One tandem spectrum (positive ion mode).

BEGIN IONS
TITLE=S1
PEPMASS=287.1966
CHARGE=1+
83.0857 20 C6H11+
100.0757 10 C5H10NO+
110.0966 38 C7H12N+
111.0805 26 C7H11O+
128.0707 13 C6H10NO2+
128.1071 73 C7H14NO+
143.1068 25 C8H15O2+
160.1334 14 C8H18NO2+
220.1329 10 C13H18NO2+ (loss of CH9NO2)
238.1440 100 C13H20NO3+ (loss of CH7NO)
242.1752 45 C13H24NO3+ (loss of CH3NO)
255.1705 13 C13H23N2O3+ (loss of CH4O)
270.1701 95 C14H24NO4+ (loss of NH3)
287.2001 24 C14H27N2O4+ precursor
END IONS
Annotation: C14H27N2O4+; most likely C14H26N2O4 as [M+H]+. No structure assigned. Estimated probability 0.97. Eluted at 5.1 min.

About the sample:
Source given for the study: environmental samples
Mass spectrometer: Q Exactive
Setting: coral reef
Material: reef water dissolved organic matter
Title: Moorea2021 Diel PearlJam Recharge
Tags: Coral reefs, DOM
